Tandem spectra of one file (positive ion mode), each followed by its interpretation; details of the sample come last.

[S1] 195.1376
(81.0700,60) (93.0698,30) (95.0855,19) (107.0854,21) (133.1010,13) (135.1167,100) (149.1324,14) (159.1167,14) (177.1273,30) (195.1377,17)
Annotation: Composition C12H19O2+; not identified further. Confidence 1.00. Eluted at 347 s.

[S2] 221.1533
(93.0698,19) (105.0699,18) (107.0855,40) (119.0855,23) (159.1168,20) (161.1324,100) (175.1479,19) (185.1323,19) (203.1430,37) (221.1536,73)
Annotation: Level 3: related to the [M+H-H2O]+ ion of Walleminone, C=C1CC(O)C(O)C(C)C(=O)CC2C1CC2(C)C, with -CH2 (-14.0157 Da). (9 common, 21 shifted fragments) That gives C14H21O2+. The link is tentative. Eluted at 347 s.

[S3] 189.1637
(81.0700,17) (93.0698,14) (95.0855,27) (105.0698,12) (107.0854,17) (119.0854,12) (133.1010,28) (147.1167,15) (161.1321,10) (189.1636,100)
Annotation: Composition C14H21+; not identified further. Confidence 1.00. Eluted at 348 s.

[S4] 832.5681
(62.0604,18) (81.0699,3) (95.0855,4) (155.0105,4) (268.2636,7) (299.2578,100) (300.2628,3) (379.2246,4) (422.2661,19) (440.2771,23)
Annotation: Not annotated. Eluted at 348 s.

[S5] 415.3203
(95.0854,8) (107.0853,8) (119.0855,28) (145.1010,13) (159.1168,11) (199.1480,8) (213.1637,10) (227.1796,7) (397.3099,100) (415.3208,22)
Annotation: [M+H-2H2O]+, C27H46O5, CC(CCCC(C)C1CCC2C3C(O)CC4CC(O)CCC4(C)C3CC(O)C12C)C(=O)O, trihydroxycholestanoic acid [level 2]. Eluted at 351 s.

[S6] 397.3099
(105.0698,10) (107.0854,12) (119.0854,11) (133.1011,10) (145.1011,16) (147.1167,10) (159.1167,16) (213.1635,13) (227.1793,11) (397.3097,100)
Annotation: Composition C27H41O2+; not identified further. Confidence 1.00. Eluted at 352 s.

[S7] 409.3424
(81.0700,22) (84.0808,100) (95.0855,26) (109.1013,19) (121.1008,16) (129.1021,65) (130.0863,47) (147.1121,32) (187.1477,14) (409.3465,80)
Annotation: Assigned ions: 130.0863 C6H12NO2+, 129.1021 C6H13N2O+, 84.0808 C5H10N+. Tentative: FA 18:2 amide of lysine (C24H44N2O3, [M+H]+). Eluted at 354 s.

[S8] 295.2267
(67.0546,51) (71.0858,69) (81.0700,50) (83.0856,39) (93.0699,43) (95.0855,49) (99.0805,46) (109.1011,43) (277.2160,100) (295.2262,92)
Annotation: Fragment formulas: 277.2160 C18H29O2+, 81.0700 C6H9+, 71.0858 C5H11+, 67.0546 C5H7+. Composition C18H31O3+; not identified further. Confidence 1.00. Eluted at 356 s.

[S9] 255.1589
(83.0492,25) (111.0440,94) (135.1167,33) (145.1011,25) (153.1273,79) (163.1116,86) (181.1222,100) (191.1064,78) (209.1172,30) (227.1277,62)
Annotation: Likely formula C14H22O4 ([M+H]+, ion C14H23O4+). Confidence 0.97. Eluted at 356 s.
Possible structures for C14H22O4 [M+H]+ (probability): 0.06 ethyl 7-(3-hydroxy-5-oxocyclopenten-1-yl)heptanoate, CCOC(=O)CCCCCCC1=CC(O)CC1=O | 0.06 ethyl 7-(2,5-dioxocyclopentyl)heptanoate, CCOC(=O)CCCCCCC1C(=O)CCC1=O | 0.88 not listed

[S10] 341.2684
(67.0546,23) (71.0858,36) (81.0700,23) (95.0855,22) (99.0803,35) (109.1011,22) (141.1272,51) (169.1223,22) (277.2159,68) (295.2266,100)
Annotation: Main product ions: 295.2266 C18H31O3+, 277.2159 C18H29O2+. Likely formula C20H36O4 ([M+H]+, ion C20H37O4+). Confidence 0.93. Eluted at 357 s.

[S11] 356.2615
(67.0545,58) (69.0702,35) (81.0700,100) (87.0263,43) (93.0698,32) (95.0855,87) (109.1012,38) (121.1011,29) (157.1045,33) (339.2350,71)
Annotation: Precursor ion composition C20H38NO2S+; no structure assigned. Eluted at 358 s.

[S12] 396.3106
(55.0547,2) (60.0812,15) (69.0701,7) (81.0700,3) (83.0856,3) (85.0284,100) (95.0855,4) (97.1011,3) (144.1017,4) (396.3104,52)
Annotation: Composition C23H42NO4+; not identified further. Confidence 1.00. Eluted at 359 s.

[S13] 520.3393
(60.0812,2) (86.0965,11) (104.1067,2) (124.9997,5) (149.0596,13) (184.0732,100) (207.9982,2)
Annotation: Fragments are those of a lysophosphatidylcholine. Mass fits LPC 18:2, C26H50NO7P, as [M+H]+. Double-bond position and branching are not determined. Eluted at 360 s.

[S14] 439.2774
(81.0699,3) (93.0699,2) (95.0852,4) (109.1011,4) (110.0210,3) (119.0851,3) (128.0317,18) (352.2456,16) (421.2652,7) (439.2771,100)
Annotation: Main product ions: 352.2456 C18H35NNaO4+, 128.0317 C3H7NNaO3+. Likely formula C21H40N2O6 ([M+Na]+, ion C21H40N2NaO6+). Confidence 0.97. Eluted at 360 s.
Possible structures for C21H40N2O6 [M+Na]+ (probability): 0.09 CCCCCCCCCCCCCC(O)CC(=O)NCC(=O)NC(CO)C(=O)O (in silico) | 0.07 CC(C)CCCCCCCCCCC(O)CC(=O)NCC(=O)NC(CO)C(=O)O (in silico) | 0.84 not listed

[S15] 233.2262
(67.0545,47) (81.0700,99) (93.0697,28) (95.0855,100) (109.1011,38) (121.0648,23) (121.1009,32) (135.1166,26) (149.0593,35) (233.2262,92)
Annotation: Main product ions: 109.1011 C8H13+, 95.0855 C7H11+, 81.0700 C6H9+, 67.0545 C5H7+. Composition C17H29+; not identified further. Confidence 1.00. Eluted at 361 s.
Possible structures for C17H30O [M+H-H2O]+ (probability): 0.11 heptadeca-7,9,12-trien-6-ol, CCCCC=CCC=CC=CC(O)CCCCC | 0.04 C=CCCCCCC(O)C=CC=CCCCCC (in silico) | 0.85 not listed

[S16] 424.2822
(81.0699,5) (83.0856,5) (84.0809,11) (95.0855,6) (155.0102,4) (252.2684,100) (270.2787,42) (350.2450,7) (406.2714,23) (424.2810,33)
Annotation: Assigned ions: 406.2714 C20H41NO5P+, 270.2787 C17H36NO+, 252.2684 C17H34N+. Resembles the [M+H]+ spectrum of LPE O-16:1 (m/z 438.2979); the precursor differs by -CH2. 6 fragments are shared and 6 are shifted. Likely C20H42NO6P, observed as [M+H]+. Likely change: one CH2 fewer (demethylated form or lower homolog). The link is tentative. Eluted at 362 s.

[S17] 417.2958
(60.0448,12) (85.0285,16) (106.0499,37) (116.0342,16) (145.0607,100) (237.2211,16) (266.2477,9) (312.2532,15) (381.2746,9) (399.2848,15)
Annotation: Likely formula C21H40N2O6 ([M+H]+, ion C21H41N2O6+). Likely class: Carboxylic acids and derivatives. Confidence 0.99. Eluted at 362 s.
Possible structures for C21H40N2O6 [M+H]+ (probability): 0.15 CCCCCCCCCCCCCC(O)CC(=O)NCC(=O)NC(CO)C(=O)O (in silico) | 0.06 CC(C)CCCCCCCCCCC(O)CC(=O)NCC(=O)NC(CO)C(=O)O (in silico) | 0.79 not listed

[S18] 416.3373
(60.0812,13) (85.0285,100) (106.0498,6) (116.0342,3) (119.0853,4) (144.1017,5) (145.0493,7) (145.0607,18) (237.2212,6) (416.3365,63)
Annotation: Fragment formulas: 237.2212 C16H29O+, 145.0493 C6H9O4+, 85.0285 C4H5O2+, 60.0812 C3H10N+. CAR 16:0;O, C23H45NO5, [M+H]+; acylcarnitine by its class-specific fragments. Eluted at 362 s.

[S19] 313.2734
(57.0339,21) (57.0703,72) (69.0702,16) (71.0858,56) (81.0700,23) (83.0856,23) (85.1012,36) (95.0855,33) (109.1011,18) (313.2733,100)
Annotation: Fragments: 95.0855 C7H11+, 85.1012 C6H13+, 83.0856 C6H11+, 81.0700 C6H9+, 71.0858 C5H11+, 57.0703 C4H9+. Composition C19H37O3+; not identified further. Likely class: Glycerolipids. Confidence 1.00. Eluted at 364 s.

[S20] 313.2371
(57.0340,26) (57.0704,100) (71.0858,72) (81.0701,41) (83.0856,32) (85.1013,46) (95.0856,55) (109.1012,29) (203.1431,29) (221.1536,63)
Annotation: Fragment formulas: 95.0856 C7H11+, 71.0858 C5H11+, 57.0704 C4H9+. Composition C18H33O4+; not identified further. Confidence 0.95. Eluted at 367 s.

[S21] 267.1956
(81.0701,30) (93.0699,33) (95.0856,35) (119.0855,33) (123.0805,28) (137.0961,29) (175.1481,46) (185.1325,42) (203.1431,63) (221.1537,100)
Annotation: Composition C16H27O3+; not identified further. Confidence 0.99. Eluted at 368 s.

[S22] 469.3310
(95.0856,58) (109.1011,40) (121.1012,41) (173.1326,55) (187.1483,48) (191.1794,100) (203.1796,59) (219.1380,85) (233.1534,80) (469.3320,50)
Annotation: Assigned ions: 219.1380 C14H19O2+, 191.1794 C14H23+. Composition C30H45O4+; not identified further. Likely class: Prenol lipids. Confidence 1.00. Eluted at 368 s.

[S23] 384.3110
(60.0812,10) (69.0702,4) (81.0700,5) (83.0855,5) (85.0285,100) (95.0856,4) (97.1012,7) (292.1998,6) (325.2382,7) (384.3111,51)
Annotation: Peaks explained: 97.1012 C7H13+, 85.0285 C4H5O2+, 60.0812 C3H10N+. Lipid: CAR 15:1 (C22H41NO4, [M+H]+). Eluted at 369 s.

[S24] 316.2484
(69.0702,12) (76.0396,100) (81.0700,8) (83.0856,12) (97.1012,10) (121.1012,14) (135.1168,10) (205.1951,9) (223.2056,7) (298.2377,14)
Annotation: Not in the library, but it fragments like 3-hydroxytetradecanoyl glycine (CCCCCCCCCCCC(O)CC(=O)NCC(=O)O) offset by +14.0157 = +CH2. (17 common, 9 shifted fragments) Formula C17H33NO4, [M+H]+. Most simply one more CH2 (methylated form or homolog), position undetermined. Eluted at 370 s.

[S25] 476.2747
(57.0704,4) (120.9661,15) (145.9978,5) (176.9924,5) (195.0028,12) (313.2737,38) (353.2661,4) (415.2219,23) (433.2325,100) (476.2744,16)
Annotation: Fragment formulas: 433.2325 C19H39NaO7P+, 313.2737 C19H37O3+. Lipid LPE 16:0 (C21H44NO7P, [M+Na]+), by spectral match. Eluted at 372 s.

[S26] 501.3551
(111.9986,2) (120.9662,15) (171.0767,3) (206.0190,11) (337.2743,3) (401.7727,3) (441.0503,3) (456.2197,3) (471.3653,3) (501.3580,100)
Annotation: Not annotated. Eluted at 372 s.

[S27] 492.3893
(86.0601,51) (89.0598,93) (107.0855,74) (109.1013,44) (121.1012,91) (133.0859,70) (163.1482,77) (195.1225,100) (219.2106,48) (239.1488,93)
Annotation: Assigned ions: 239.1488 C10H23O6+, 195.1225 C8H19O5+, 163.1482 C12H19+, 107.0855 C8H11+. Composition C26H54NO7+; not identified further. Confidence 0.93. Eluted at 373 s.

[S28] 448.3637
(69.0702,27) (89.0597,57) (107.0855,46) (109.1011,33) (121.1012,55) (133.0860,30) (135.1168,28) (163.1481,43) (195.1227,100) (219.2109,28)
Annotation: Likely formula C24H46O6 ([M+NH4]+, ion C24H50NO6+). Confidence 0.97. Eluted at 373 s.

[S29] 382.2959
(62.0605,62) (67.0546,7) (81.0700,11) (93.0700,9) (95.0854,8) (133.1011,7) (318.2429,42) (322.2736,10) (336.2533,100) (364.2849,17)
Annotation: Main product ions: 336.2533 C20H34NO3+, 318.2429 C20H32NO2+, 62.0605 C2H8NO+. Best ion formula, uncertain: C22H40NO4+. Confidence 0.84. Eluted at 373 s.

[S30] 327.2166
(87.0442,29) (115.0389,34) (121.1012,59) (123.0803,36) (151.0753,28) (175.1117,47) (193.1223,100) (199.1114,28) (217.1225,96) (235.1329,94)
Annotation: Composition C18H31O5+; not identified further. Another ion of the same compound would help confirm this. Confidence 0.90. Eluted at 375 s.

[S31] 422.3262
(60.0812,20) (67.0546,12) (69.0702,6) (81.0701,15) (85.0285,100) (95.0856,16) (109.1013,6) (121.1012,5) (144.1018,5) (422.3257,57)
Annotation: [M+H]+ of CAR 18:3, C25H43NO4 (rule-based lipid annotation). Eluted at 375 s.

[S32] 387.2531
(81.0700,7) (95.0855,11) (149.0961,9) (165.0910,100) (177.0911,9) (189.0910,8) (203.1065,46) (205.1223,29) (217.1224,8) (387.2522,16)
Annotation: Main product ions: 205.1223 C13H17O2+, 203.1065 C13H15O2+, 165.0910 C10H13O2+. Composition C24H35O4+; not identified further. Confidence 1.00. Eluted at 375 s.

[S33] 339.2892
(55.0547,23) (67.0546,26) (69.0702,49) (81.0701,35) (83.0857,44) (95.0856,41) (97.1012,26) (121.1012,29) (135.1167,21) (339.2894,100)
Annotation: Composition C21H39O3+; not identified further. Confidence 1.00. Eluted at 376 s.

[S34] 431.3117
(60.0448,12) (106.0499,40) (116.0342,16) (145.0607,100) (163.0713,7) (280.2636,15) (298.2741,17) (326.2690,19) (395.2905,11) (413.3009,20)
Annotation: Likely formula C22H42N2O6 ([M+H]+, ion C22H43N2O6+). Confidence 0.99. Eluted at 376 s.
Possible structures for C22H42N2O6 [M+H]+ (probability): 0.30 N-3-hydroxy-13-methyl-hexadecanoyl glycyl-serine, CC(C)CCCCCCCCCCCC(O)CC(=O)NCC(=O)NC(CO)C(=O)O | 0.03 CCCCCCCCCCCCCCC(O)CC(=O)NCC(=O)NC(CO)C(=O)O (in silico) | 0.03 CCCC(C)CCCCCCCCCC(O)CC(=O)NCC(=O)NC(CO)C(=O)O | 0.64 not listed

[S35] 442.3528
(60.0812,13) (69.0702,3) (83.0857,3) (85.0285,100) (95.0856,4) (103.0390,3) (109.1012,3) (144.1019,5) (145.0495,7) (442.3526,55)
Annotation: acylcarnitine; CAR 18:1;O; C25H47NO5; [M+H]+. Eluted at 376 s.

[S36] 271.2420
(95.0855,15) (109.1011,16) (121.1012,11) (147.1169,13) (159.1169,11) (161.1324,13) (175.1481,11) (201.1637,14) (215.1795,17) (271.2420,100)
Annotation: Composition C20H31+; not identified further. Confidence 1.00. Eluted at 377 s.

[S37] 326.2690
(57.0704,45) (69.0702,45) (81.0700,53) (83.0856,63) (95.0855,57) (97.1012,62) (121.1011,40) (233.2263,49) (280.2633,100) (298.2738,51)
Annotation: Main product ions: 280.2633 C18H34NO+, 97.1012 C7H13+, 95.0855 C7H11+, 83.0856 C6H11+. Composition C19H36NO3+; not identified further. Confidence 1.00. Eluted at 377 s.

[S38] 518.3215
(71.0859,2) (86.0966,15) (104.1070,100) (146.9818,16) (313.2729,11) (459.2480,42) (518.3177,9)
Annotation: Fragment formulas: 459.2480 C21H41NaO7P+, 313.2729 C19H37O3+, 146.9818 C2H5NaO4P+, 104.1070 C5H14NO+, 86.0966 C5H12N+. Lipid LPC 16:0 (C24H50NO7P, [M+Na]+), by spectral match. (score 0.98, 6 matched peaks). Eluted at 377 s.

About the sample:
Source given for the study: environmental samples
Instrument: Q Exactive
Run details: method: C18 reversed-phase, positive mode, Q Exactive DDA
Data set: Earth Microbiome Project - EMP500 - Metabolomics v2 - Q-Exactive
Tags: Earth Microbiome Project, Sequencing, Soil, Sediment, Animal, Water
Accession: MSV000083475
